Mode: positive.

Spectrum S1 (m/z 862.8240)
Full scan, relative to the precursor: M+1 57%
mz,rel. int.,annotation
712.9558,3.75,
663.4143,3.91,
605.5513,67.38,C39H73O4+
579.5369,7.04,
577.5193,100.00,C37H69O4+
469.5687,4.64,
195.0676,3.57,
133.0862,4.41,
109.1010,4.80,C8H13+
95.0854,5.84,C7H11+
Interpretation: Likely formula C55H104O5 ([M+NH4]+, ion C55H108NO5+). (p = 0.96). tR 837 s. CE 35.

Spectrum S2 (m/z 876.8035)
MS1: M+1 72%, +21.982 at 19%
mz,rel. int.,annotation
603.5344,54.49,C39H71O4+
602.5231,5.08,
579.5281,5.30,
578.5245,4.79,
577.5189,100.00,C37H69O4+
576.5074,8.68,
575.5042,8.03,C37H67O4+
165.0910,3.63,
121.1011,3.18,
95.0854,5.76,C7H11+
Interpretation: triacylglycerol; TG 52:2; C55H102O6; [M+NH4]+. tR 838 s. CE 35.

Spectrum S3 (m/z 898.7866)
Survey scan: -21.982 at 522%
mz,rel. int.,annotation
672.6379,9.52,
654.3255,10.52,
601.5190,100.00,C39H69O4+
599.5038,56.10,C39H67O4+
500.0577,9.10,
227.2442,8.56,
196.8832,7.46,
148.9780,6.96,
133.0865,7.51,
95.0856,12.12,C7H11+
Interpretation: Likely formula C57H100O6 ([M+NH4]+, ion C57H104NO6+). Likely class: Glycerolipids. (p = 0.93). tR 838 s. CE 35.

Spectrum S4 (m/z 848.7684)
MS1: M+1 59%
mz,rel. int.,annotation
603.5344,33.50,C39H71O4+
577.5182,31.88,C37H69O4+
575.5033,95.61,C37H67O4+
551.5028,24.52,C35H67O4+
549.4879,100.00,C35H65O4+
186.0579,17.97,
135.1166,10.58,C10H15+
133.0858,10.45,
109.1011,13.43,C8H13+
95.0854,21.23,C7H11+
Interpretation: [M+NH4]+ of TG 50:2, C53H98O6 (rule-based lipid annotation). tR 839 s. CE 35.

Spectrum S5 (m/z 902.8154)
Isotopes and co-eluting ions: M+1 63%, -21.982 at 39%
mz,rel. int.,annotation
678.2653,3.95,
605.5504,9.19,C39H73O4+
603.5348,100.00,C39H71O4+
602.5213,7.05,
601.5189,11.37,C39H69O4+
466.4531,4.20,
133.0857,7.96,
109.1010,6.49,C8H13+
97.1010,4.12,C7H13+
95.0854,9.92,C7H11+
Interpretation: Level 3: TG 54:3 | C57H104O6 | [M+NH4]+. tR 839 s. CE 35.

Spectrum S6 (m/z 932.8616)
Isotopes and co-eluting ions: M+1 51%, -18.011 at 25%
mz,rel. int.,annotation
728.1768,62.21,
713.7120,54.98,
633.5844,86.91,
631.5634,74.17,C41H75O4+
603.5357,100.00,C39H71O4+
177.1121,49.49,
133.8972,42.75,
131.1287,44.26,
115.0096,32.08,
100.0252,27.29,
Interpretation: Level 3: TG 56:2 | C59H110O6 | [M+NH4]+. tR 840 s. CE 35.

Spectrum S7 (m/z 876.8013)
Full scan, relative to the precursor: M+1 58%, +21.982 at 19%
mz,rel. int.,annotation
603.5351,53.71,C39H71O4+
579.5298,3.83,
577.5193,100.00,C37H69O4+
575.5038,6.49,C37H67O4+
265.2528,5.68,C18H33O+
135.1168,3.91,
121.1011,3.11,
109.1011,4.36,C8H13+
97.1011,3.51,
95.0854,7.15,C7H11+
Interpretation: [M+NH4]+ of TG 52:2, C55H102O6 (rule-based lipid annotation). tR 841 s. CE 35.

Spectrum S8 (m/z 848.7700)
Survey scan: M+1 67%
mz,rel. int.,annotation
603.5345,16.72,C39H71O4+
577.5192,44.19,C37H69O4+
575.5037,100.00,C37H67O4+
551.5033,21.25,C35H67O4+
549.4879,81.98,C35H65O4+
241.2159,5.51,C15H29O2+
186.0582,12.67,
133.0859,7.22,
109.1011,7.28,C8H13+
95.0854,9.67,C7H11+
Interpretation: Level 3: TG 50:2 | C53H98O6 | [M+NH4]+. Only the total of carbons and double bonds is known. tR 842 s. CE 35.

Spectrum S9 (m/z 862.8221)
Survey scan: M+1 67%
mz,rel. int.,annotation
605.5510,64.50,C39H73O4+
577.5195,100.00,C37H69O4+
575.5059,5.44,
563.5020,11.96,C36H67O4+
549.4887,6.71,C35H65O4+
419.2380,6.70,
268.2996,8.20,C18H38N+
133.0859,6.78,
109.1012,6.35,C8H13+
95.0855,10.16,C7H11+
Interpretation: Likely formula C55H104O5 ([M+NH4]+, ion C55H108NO5+). Likely class: Glycerolipids. (p = 0.96). tR 842 s. CE 35.

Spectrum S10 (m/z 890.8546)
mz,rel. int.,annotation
617.5868,13.22,C41H77O3+
605.5453,17.32,
604.5394,9.22,
603.5353,21.08,
591.5717,100.00,C39H75O3+
589.5552,18.16,C39H73O3+
563.5390,26.05,C37H71O3+
109.1012,6.29,C8H13+
97.1012,8.53,C7H13+
95.0853,9.46,C7H11+
Interpretation: Likely formula C57H108O5 ([M+NH4]+, ion C57H112NO5+). (p = 0.96). tR 843 s. CE 35.

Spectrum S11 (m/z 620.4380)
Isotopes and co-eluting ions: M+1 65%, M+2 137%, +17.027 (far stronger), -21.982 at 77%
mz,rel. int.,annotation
620.4397,88.93,C32H62NO10+ (precursor)
603.4064,77.99,
491.2879,48.68,
277.2161,77.95,C18H29O2+
233.1897,42.18,C16H25O+
227.2000,41.99,C14H27O2+
177.1120,42.95,C8H17O4+
133.0859,68.28,C6H13O3+
121.0647,53.25,C8H9O+
89.0596,100.00,C4H9O2+
Interpretation: Ion formula C32H62NO10+; adduct and structure open. (p = 0.97). tR 844 s. CE 35.

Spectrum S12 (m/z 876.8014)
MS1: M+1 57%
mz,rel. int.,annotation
603.5351,55.86,C39H71O4+
579.5326,3.17,
577.5195,100.00,C37H69O4+
575.5042,5.06,C37H67O4+
265.2529,5.53,C18H33O+
135.1169,3.61,
121.1012,3.76,
109.1012,4.26,C8H13+
97.1012,2.75,
95.0855,6.36,C7H11+
Interpretation: [M+NH4]+ of TG 52:2, C55H102O6 (rule-based lipid annotation). tR 844 s. CE 35.

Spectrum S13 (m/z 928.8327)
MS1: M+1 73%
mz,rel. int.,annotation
800.2844,13.40,
631.5653,44.97,C41H75O4+
629.5504,100.00,C41H73O4+
601.5188,52.98,C39H69O4+
494.0450,13.45,
459.2528,13.26,
288.7900,13.66,
278.0439,10.94,
234.1098,10.72,
201.9580,10.48,
Interpretation: Level 3: TG 56:4 | C59H106O6 | [M+NH4]+. Only the total of carbons and double bonds is known. tR 845 s. CE 35.

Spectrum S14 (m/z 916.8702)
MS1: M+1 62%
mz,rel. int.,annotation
881.7628,19.29,
739.9023,19.82,
643.6053,21.85,
619.6031,28.17,C41H79O3+
617.5876,100.00,C41H77O3+
589.5563,53.22,C39H73O3+
335.9410,17.07,
205.8028,17.33,
135.1170,18.47,C10H15+
97.1013,16.50,C7H13+
Interpretation: Tentative composition C59H114NO5+. tR 846 s. CE 35.

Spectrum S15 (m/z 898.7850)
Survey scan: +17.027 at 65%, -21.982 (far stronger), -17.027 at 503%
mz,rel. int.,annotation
842.1896,7.87,
748.9788,8.07,
601.5192,100.00,C39H69O4+
599.5029,65.82,C39H67O4+
263.2384,7.64,
135.1168,9.69,C10H15+
121.1010,9.51,C9H13+
109.1010,12.18,C8H13+
95.0854,18.53,C7H11+
93.0698,9.92,C7H9+
Interpretation: Likely formula C57H100O6 ([M+NH4]+, ion C57H104NO6+). Likely class: Glycerolipids. (p = 0.96). tR 847 s. CE 35.

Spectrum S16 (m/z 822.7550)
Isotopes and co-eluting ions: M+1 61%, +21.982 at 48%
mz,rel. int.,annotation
577.5208,34.01,C37H69O4+
551.5027,16.92,C35H67O4+
549.4879,100.00,C35H65O4+
523.4724,52.00,C33H63O4+
513.5891,11.67,
437.7325,11.82,
177.1118,15.64,
133.0861,23.10,
95.0855,16.56,C7H11+
89.0596,35.64,
Interpretation: [M+NH4]+ of TG 48:1, C51H96O6 (rule-based lipid annotation). tR 847 s. CE 35.

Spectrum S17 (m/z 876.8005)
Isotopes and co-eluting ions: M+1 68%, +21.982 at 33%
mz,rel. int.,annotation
859.6354,3.68,
605.5504,4.28,C39H73O4+
603.5349,50.29,C39H71O4+
579.5302,4.29,
577.5190,100.00,C37H69O4+
575.5042,6.70,C37H67O4+
265.2530,3.21,
109.1009,3.54,
97.1010,4.13,C7H13+
95.0853,7.34,C7H11+
Interpretation: Level 3: TG 52:2 | C55H102O6 | [M+NH4]+. tR 848 s. CE 35.

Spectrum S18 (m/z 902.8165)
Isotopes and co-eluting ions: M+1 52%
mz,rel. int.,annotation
605.5475,11.08,C39H73O4+
604.5413,2.89,
603.5349,100.00,C39H71O4+
602.5228,3.56,
601.5189,10.63,C39H69O4+
265.2527,3.31,
135.1166,3.50,
121.1010,3.55,
109.1010,3.17,
95.0853,5.61,C7H11+
Interpretation: [M+NH4]+ of TG 54:3, C57H104O6 (rule-based lipid annotation). Sum composition; the individual chains are not resolved. tR 848 s. CE 35.

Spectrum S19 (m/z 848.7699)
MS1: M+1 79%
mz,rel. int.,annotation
605.5463,5.13,
577.5190,100.00,C37H69O4+
576.5080,3.25,
551.5034,48.34,C35H67O4+
550.4912,6.73,
549.4879,8.57,C35H65O4+
239.2371,2.98,
109.1011,4.14,C8H13+
97.1011,3.02,
95.0853,6.68,C7H11+
Interpretation: Tentative composition C53H102NO6+. tR 848 s. CE 35.

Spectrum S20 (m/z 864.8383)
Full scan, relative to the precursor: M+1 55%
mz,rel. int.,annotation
605.5496,5.30,
593.5862,3.30,
591.5717,100.00,C39H75O3+
579.5345,2.65,
577.5191,18.42,
565.5557,93.60,C37H73O3+
563.5406,17.44,C37H71O3+
537.5250,2.97,
97.1011,2.93,
95.0853,2.82,
Interpretation: Tentative composition C55H110NO5+. tR 850 s. CE 35.

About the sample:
Organism or sample type: Homo sapiens
MS platform: Obitrap ID-X Tribrid
Sample: clinical group: deceased body donor; decomposition stage: Fresh; time: 2-10 days (fresh, pre-placement); material: tibial bone; method: reversed-phase C18, positive ESI, lipidomics
Project: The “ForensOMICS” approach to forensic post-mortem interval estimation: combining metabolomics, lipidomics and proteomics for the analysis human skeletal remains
